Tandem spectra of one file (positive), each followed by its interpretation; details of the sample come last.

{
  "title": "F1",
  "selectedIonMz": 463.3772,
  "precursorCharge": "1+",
  "peaks": {"149.096": [114, "C10H13O+"], "163.111": [83, "C11H15O+"], "165.091": [1000, "C10H13O2+"], "166.096": 95, "175.110": 56, "177.091": [135, "C11H13O2+"], "178.093": 38, "185.132": 38, "189.089": 47, "189.126": [56, "C13H17O+"], "191.106": [161, "C12H15O2+"], "201.127": 37, "203.106": [117, "C13H15O2+"], "203.143": [44, "C14H19O+"], "204.111": 42, "205.122": [321, "C13H17O2+"], "206.127": 58, "217.120": 38, "219.138": [81, "C14H19O2+"], "231.139": 107, "427.354": 93, "428.360": 45}
}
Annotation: Likely formula C29H50O4 ([M+H]+, ion C29H51O4+). Estimated probability 0.97. Observed at 703 s.
Candidates for C29H50O4 [M+H]+, with the chance of each: Cc1c(C)c2c(c(C)c1O)CCC(C)(CCCC(C)CCCC(C)(O)CCCC(C)(C)O)O2, p=22%; Cc1c(C)c2c(c(C)c1O)CCC(C)(CCCC(C)CC(O)CC(C)CCCC(C)(C)O)O2, p=5%; CC1=C(C)C(=O)C(CCC(C)(O)CCCC(C)CCCC(C)CCCC(C)CO)=C(C)C1=O, p=4%; something else, p=69%

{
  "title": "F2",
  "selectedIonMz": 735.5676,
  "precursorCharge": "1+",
  "peaks": {"179.048": 25, "281.174": 15, "308.091": 39, "309.092": 11, "335.258": 16, "377.265": [234, "C21H38NaO4+"], "378.269": 53, "379.281": [1000, "C21H40NaO4+"], "380.285": 203, "381.289": 21, "541.373": 18, "605.389": 11}
}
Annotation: Composition C42H80NaO8+; not identified further. Estimated probability 0.91. Observed at 645 s.

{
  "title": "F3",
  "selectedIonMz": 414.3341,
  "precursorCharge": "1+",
  "peaks": {"114.091": [31, "C6H12NO+"], "119.086": 10, "123.080": [13, "C8H11O+"], "124.112": [20, "C8H14N+"], "126.127": [34, "C8H16N+"], "147.117": [12, "C11H15+"], "149.095": 8, "149.132": [27, "C11H17+"], "159.116": [14, "C12H15+"], "161.096": [13, "C11H13O+"], "161.132": [254, "C12H17+"], "162.135": 43, "163.111": 11, "213.164": [22, "C16H21+"], "253.195": [42, "C19H25+"], "254.198": 8, "271.205": [286, "C19H27O+"], "272.209": 53, "396.326": [217, "C27H42NO+ (loss of H2O)"], "397.328": 71, "398.330": 10, "414.336": [1000, "precursor"]}
}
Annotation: Composition C27H44NO2+; not identified further. Class: Steroids and steroid derivatives. May be an in-source fragment. Estimated probability 1.00. Observed at 306 s.

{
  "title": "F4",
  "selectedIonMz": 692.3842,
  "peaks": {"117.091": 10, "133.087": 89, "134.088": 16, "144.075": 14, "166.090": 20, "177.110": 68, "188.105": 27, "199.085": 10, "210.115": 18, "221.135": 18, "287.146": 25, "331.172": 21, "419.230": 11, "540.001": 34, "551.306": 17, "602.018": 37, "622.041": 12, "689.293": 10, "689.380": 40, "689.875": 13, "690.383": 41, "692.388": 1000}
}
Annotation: Unknown. Observed at 207 s.

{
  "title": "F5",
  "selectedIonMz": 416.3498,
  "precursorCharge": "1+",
  "peaks": {"105.069": 11, "114.091": [24, "C6H12NO+"], "126.127": [27, "C8H16N+"], "135.116": [12, "C10H15+"], "145.101": [13, "C11H13+"], "147.117": [29, "C11H15+"], "149.132": 14, "151.111": 14, "159.117": [30, "C12H15+"], "161.132": [196, "C12H17+"], "162.137": 36, "163.114": 10, "199.145": 9, "213.165": 12, "255.210": [141, "C19H27+"], "256.215": 24, "273.222": [227, "C19H29O+"], "274.224": 41, "398.340": [189, "C27H44NO+ (loss of H2O)"], "399.346": 57, "414.339": 12, "416.352": [1000, "precursor"]}
}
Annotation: Tentative: Tomatidine (C27H45NO2, [M+H]+), CC1CCC2(NC1)OC1CC3C4CCC5CC(O)CCC5(C)C4CCC3(C)C1C2C, or a close isomer. Observed at 288 s.

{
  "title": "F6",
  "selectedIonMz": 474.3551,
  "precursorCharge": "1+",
  "peaks": {"91.055": [79, "C7H7+"], "131.085": [61, "C10H11+"], "149.096": [190, "C10H13O+"], "161.134": 173, "162.136": 71, "163.119": 113, "215.176": 62, "255.210": [450, "C19H27+"], "256.213": 61, "273.149": [57, "C17H21O3+"], "273.172": 72, "273.221": [1000, "C19H29O+"], "274.223": 169, "339.225": 69, "385.307": [352, "C26H41O2+ (loss of C3H7NO2)"], "386.311": 138, "396.326": [276, "C27H42NO+ (loss of C2H6O3)"], "397.309": [87, "C27H41O2+ (loss of C2H7NO2)"], "414.337": [872, "C27H44NO2+ (loss of C2H4O2)"], "415.340": 277, "456.338": 95, "474.359": [181, "precursor"]}
}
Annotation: Composition C29H48NO4+; not identified further. Class: Steroids and steroid derivatives. Estimated probability 0.99. Observed at 284 s.

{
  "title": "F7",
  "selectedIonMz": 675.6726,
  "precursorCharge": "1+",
  "peaks": {"109.100": [46, "C8H13+"], "121.100": [52, "C9H13+"], "125.133": 40, "128.108": 64, "135.116": [76, "C10H15+"], "139.112": [52, "C9H15O+"], "149.132": [94, "C11H17+"], "153.129": 37, "156.138": [47, "C9H18NO+"], "170.154": [50, "C10H20NO+"], "184.170": [49, "C11H22NO+"], "198.185": [60, "C12H24NO+"], "212.201": [62, "C13H26NO+"], "226.215": [47, "C14H28NO+"], "254.248": [42, "C16H32NO+"], "303.304": [212, "C22H39+"], "304.305": 44, "321.314": [376, "C22H41O+"], "322.318": 73, "338.341": [1000, "C22H44NO+"], "339.346": 221, "340.347": 42}
}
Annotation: Composition C44H87N2O2+; not identified further. Class: Fatty Acyls. Estimated probability 1.00. Observed at 836 s.

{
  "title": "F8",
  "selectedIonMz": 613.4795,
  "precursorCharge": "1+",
  "peaks": {"109.101": [144, "C8H13+"], "119.086": [108, "C9H11+"], "121.100": [132, "C9H13+"], "131.085": [120, "C10H11+"], "133.101": [143, "C10H13+"], "135.117": [146, "C10H15+"], "145.101": [107, "C11H13+"], "147.117": [139, "C11H15+"], "149.132": [120, "C11H17+"], "161.132": [151, "C12H17+"], "173.132": [165, "C13H17+"], "175.148": [130, "C13H19+"], "187.148": [110, "C14H19+"], "259.204": [228, "C18H27O+"], "261.221": [281, "C18H29O+"], "333.244": 112, "335.258": [399, "C21H35O3+"], "336.258": 110, "337.271": 177, "521.437": [131, "C36H57O2+ (loss of C3H8O3)"], "595.470": [158, "C39H63O4+ (loss of H2O)"], "613.482": [1000, "precursor"]}
}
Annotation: Likely formula C39H64O5 ([M+H]+, ion C39H65O5+). Class: Glycerolipids. Estimated probability 0.93. Observed at 855 s.

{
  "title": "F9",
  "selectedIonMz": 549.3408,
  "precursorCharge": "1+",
  "peaks": {"84.017": 36, "128.070": [41, "C6H10NO2+"], "167.073": 37, "174.077": 38, "192.069": 38, "255.211": [46, "C19H27+"], "299.174": [233, "C18H23N2O2+"], "300.181": [190, "C18H24N2O2+•"], "301.059": 41, "301.189": 919, "302.193": 220, "303.207": 36, "335.088": 38, "339.215": 46, "424.257": [1000, "C25H34N3O3+"], "425.260": 375, "426.273": [892, "C25H36N3O3+"], "427.277": 224, "428.276": 44, "467.521": 54, "494.003": 79, "549.343": [820, "precursor"]}
}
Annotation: Likely formula C32H44N4O4 ([M+H]+, ion C32H45N4O4+). Class: Tetrapyrroles and derivatives. Estimated probability 0.94. Observed at 241 s.

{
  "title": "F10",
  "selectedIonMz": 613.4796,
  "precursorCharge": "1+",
  "peaks": {"95.086": [146, "C7H11+"], "107.085": [161, "C8H11+"], "109.100": [183, "C8H13+"], "121.101": [229, "C9H13+"], "123.116": [149, "C9H15+"], "133.100": [155, "C10H13+"], "135.117": [230, "C10H15+"], "145.101": [132, "C11H13+"], "147.118": 161, "149.133": [193, "C11H17+"], "159.116": [138, "C12H15+"], "161.132": [151, "C12H17+"], "173.132": [193, "C13H17+"], "187.147": [176, "C14H19+"], "189.164": [136, "C14H21+"], "259.205": [290, "C18H27O+"], "261.222": [302, "C18H29O+"], "335.256": [592, "C21H35O3+"], "336.263": [136, "C21H36O3+•"], "337.271": 220, "595.472": [199, "C39H63O4+ (loss of H2O)"], "613.481": [1000, "precursor"]}
}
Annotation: Composition C39H65O5+; not identified further. Class: Glycerolipids. Estimated probability 0.99. Observed at 770 s.

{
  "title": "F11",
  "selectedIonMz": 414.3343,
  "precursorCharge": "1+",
  "peaks": {"109.102": [20, "C8H13+"], "114.090": 29, "121.100": 25, "124.111": [18, "C8H14N+"], "126.126": 35, "133.100": [32, "C10H13+"], "145.101": [26, "C11H13+"], "147.117": [59, "C11H15+"], "157.102": [100, "C12H13+"], "159.116": [62, "C12H15+"], "171.118": 21, "175.112": [52, "C12H15O+"], "197.132": [25, "C15H17+"], "211.149": [18, "C16H19+"], "225.163": [19, "C17H21+"], "253.195": [297, "C19H25+"], "254.199": 48, "271.206": [172, "C19H27O+"], "272.209": 39, "396.326": [253, "C27H42NO+ (loss of H2O)"], "397.329": 76, "414.336": [1000, "precursor"]}
}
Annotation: Level 2: Solasodine | C27H43NO2 | [M+H]+ | C12CCC3(C)C(CC4OC5(CCC(C)CN5)C(C)C43)C1CC=C1CC(O)CCC12C A positional isomer or stereoisomer could give the same spectrum. Observed at 277 s.

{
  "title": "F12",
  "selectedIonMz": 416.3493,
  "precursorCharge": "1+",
  "peaks": {"107.085": [9, "C8H11+"], "114.091": [18, "C6H12NO+"], "124.112": [14, "C8H14N+"], "126.127": [23, "C8H16N+"], "133.100": 8, "135.116": [12, "C10H15+"], "145.101": [13, "C11H13+"], "147.116": [39, "C11H15+"], "159.117": [25, "C12H15+"], "161.132": [212, "C12H17+"], "162.136": 26, "163.112": 9, "173.132": 16, "199.148": 10, "213.164": 8, "255.210": [151, "C19H27+"], "256.214": 30, "273.221": [201, "C19H29O+"], "274.225": 35, "398.341": [188, "C27H44NO+ (loss of H2O)"], "399.344": 55, "416.352": [1000, "precursor"]}
}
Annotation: Level 2: Tomatidine | C27H45NO2 | [M+H]+ | CC1CCC2(NC1)OC1CC3C4CCC5CC(O)CCC5(C)C4CCC3(C)C1C2C. Compound class: Steroids and steroid derivatives. Observed at 289 s.

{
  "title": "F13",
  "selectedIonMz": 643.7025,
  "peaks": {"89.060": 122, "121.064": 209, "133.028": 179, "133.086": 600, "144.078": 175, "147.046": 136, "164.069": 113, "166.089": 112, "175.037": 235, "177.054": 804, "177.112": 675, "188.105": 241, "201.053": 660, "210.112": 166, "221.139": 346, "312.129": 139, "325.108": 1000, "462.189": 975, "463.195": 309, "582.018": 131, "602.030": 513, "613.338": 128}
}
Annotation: No annotation. Observed at 233 s.

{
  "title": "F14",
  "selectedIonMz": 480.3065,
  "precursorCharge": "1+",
  "peaks": {"127.037": 68, "135.116": [66, "C10H15+"], "137.099": 68, "149.096": [78, "C10H13O+"], "165.091": [405, "C10H13O2+"], "191.103": 68, "265.252": [123, "C18H33O+"], "308.295": [278, "C20H38NO+"], "339.240": 66, "339.288": [1000, "C21H39O3+"], "340.296": 197, "357.237": 53, "381.326": 168, "382.319": 128, "399.333": 96, "400.348": 59, "445.341": 66}
}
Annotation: LPE 18:1, C23H46NO7P, [M+H]+; lysophosphatidylethanolamine by its class-specific fragments. Observed at 445 s.

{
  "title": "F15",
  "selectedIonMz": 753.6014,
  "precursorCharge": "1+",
  "peaks": {"135.117": [110, "C10H15+"], "149.134": 106, "163.149": [101, "C12H19+"], "177.164": [93, "C13H21+"], "189.164": [45, "C14H21+"], "191.179": [52, "C14H23+"], "195.139": 129, "203.180": [48, "C15H23+"], "205.158": [45, "C14H21O+"], "205.196": [48, "C15H25+"], "209.154": [98, "C13H21O2+"], "223.170": [49, "C14H23O2+"], "235.169": [60, "C15H23O2+"], "245.227": [50, "C18H29+"], "249.186": 99, "263.202": 65, "277.215": [51, "C18H29O2+"], "323.275": 125, "341.284": [174, "C24H37O+"], "342.287": 52, "359.295": [1000, "C24H39O2+"], "360.299": 248}
}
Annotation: Composition C48H81O6+; not identified further. Class: Steroids and steroid derivatives. Estimated probability 1.00. Observed at 531 s.

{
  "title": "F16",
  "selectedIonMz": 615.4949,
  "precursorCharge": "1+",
  "peaks": {"109.099": 104, "133.102": [125, "C10H13+"], "135.114": 148, "145.101": [191, "C11H13+"], "147.117": [99, "C11H15+"], "161.130": 128, "165.164": [112, "C12H21+"], "173.132": [116, "C13H17+"], "175.147": [142, "C13H19+"], "243.214": 103, "259.203": 140, "261.220": [286, "C18H29O+"], "263.239": 129, "335.260": 210, "337.274": [427, "C21H37O3+"], "338.284": 118, "339.284": 106, "523.451": [116, "C36H59O2+ (loss of C3H8O3)"], "541.460": [142, "C36H61O3+ (loss of C3H6O2)"], "597.491": 236, "598.492": 99, "615.497": [1000, "precursor"]}
}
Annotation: Best ion formula, uncertain: C39H67O5+. Observed at 891 s.

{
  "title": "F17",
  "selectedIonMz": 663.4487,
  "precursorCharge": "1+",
  "peaks": {"307.111": 15, "327.075": 27, "363.177": 15, "383.141": [111, "C22H24O4P+"], "384.139": 25, "439.202": [337, "C26H32O4P+"], "440.207": 96, "441.212": 17, "495.265": [1000, "C30H40O4P+"], "496.267": 348, "497.270": 49, "551.328": [553, "C34H48O4P+"], "552.331": 162, "553.335": 33, "607.391": [212, "C38H56O4P+ (loss of C4H8)"], "608.391": 94, "609.399": 27, "663.453": [82, "precursor"]}
}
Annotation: [M+H]+, C42H63O4P, CC(C)(C)c1ccc(OP(=O)(Oc2ccc(C(C)(C)C)cc2C(C)(C)C)Oc2ccc(C(C)(C)C)cc2C(C)(C)C)c(C(C)(C)C)c1, Tris(2,4-di-tert-butylphenyl)phosphate [level 2] A positional isomer or stereoisomer could give the same spectrum. Class: Organic acids and derivatives / Organic phosphoric acids and derivatives. Observed at 911 s.

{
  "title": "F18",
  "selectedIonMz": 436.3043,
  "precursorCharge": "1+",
  "peaks": {"108.045": [138, "C6H6NO+"], "136.039": [1000, "C7H6NO2+"], "152.034": [313, "C7H6NO3+"], "154.049": [239, "C7H8NO3+"], "180.028": [176, "C8H6NO4+"], "204.067": 95, "218.082": [196, "C12H12NO3+"], "232.099": 197, "236.097": 114, "246.113": 149, "250.109": 122, "255.214": 104, "259.065": 570, "260.065": 129, "260.130": 120, "264.123": [141, "C14H18NO4+"], "292.155": [151, "C16H22NO4+"], "348.218": [94, "C20H30NO4+ (loss of C5H12O)"], "400.286": [255, "C25H38NO3+ (loss of 2 H2O)"], "401.282": 95, "418.298": 796, "419.301": 186}
}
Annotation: Likely formula C25H41NO5 ([M+H]+, ion C25H42NO5+). Estimated probability 0.96. Observed at 540 s.
Candidates for C25H41NO5 [M+H]+, with the chance of each: CCCCCCC(O)CCCCCCCCCCC(=O)Nc1ccc(O)c(C(=O)O)c1 (in silico), p=21%; something else, p=79%

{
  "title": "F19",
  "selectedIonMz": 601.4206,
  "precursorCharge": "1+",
  "peaks": {"119.087": 109, "121.101": [101, "C9H13+"], "133.100": [104, "C10H13+"], "137.095": [99, "C9H13O+"], "145.100": 194, "147.080": [104, "C10H11O+"], "157.104": 145, "165.091": [480, "C10H13O2+"], "171.118": [106, "C13H15+"], "181.122": [119, "C11H17O2+"], "183.112": 104, "185.134": 178, "197.133": 146, "203.143": [198, "C14H19O+"], "207.135": 124, "221.154": [1000, "C14H21O2+"], "222.157": 152, "247.169": [134, "C16H23O2+"], "340.240": [157, "C23H32O2+•"], "427.284": [99, "C27H39O4+"], "512.241": 101, "539.226": 113}
}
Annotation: Composition C40H57O4+; not identified further. Class: Prenol lipids. Estimated probability 1.00. Observed at 768 s.

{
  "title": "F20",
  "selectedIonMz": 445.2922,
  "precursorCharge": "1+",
  "peaks": {"109.065": [211, "C7H9O+"], "121.065": [200, "C8H9O+"], "163.111": [170, "C11H15O+"], "165.127": [198, "C11H17O+"], "173.096": [322, "C12H13O+"], "175.112": [178, "C12H15O+"], "181.121": [270, "C11H17O2+"], "185.132": [214, "C14H17+"], "195.119": 161, "197.133": [167, "C15H17+"], "227.143": [378, "C16H19O+"], "245.152": [188, "C16H21O2+"], "265.159": 256, "283.168": [209, "C19H23O2+"], "301.179": [270, "C19H25O3+"], "311.202": [236, "C21H27O2+"], "331.227": [322, "C21H31O3+"], "391.264": [180, "C27H35O2+ (loss of 3 H2O)"], "409.273": [529, "C27H37O3+ (loss of 2 H2O)"], "427.283": [1000, "C27H39O4+ (loss of H2O)"], "428.287": 272, "445.293": [205, "precursor"]}
}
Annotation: Likely formula C27H40O5 ([M+H]+, ion C27H41O5+). Estimated probability 0.88. Observed at 373 s.
Candidates for C27H40O5 [M+H]+, with the chance of each: CC1CCC2(OC1)OC1CC3C4CCC5=CC(O)C(O)CC5(C)C4CC(=O)C3(C)C1C2C, p=10%; CC1CCC2(OC1)OC1CC3C4CCC5CC(=O)CCC5(C)C4CC(=O)C3(C)C1(O)C2C, p=5%; something else, p=85%

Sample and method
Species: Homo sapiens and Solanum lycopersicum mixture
Mass spectrometer: maXis
Preparation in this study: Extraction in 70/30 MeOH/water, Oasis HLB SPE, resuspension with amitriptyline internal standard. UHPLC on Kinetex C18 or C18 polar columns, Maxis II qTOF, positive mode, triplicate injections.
This injection: serum percent: 0; material: mixture of human serum (NIST SRM 1950), human fecal extracts and tomato seedling extract; extract: 70/30 methanol/water, SPE Oasis HLB
Study: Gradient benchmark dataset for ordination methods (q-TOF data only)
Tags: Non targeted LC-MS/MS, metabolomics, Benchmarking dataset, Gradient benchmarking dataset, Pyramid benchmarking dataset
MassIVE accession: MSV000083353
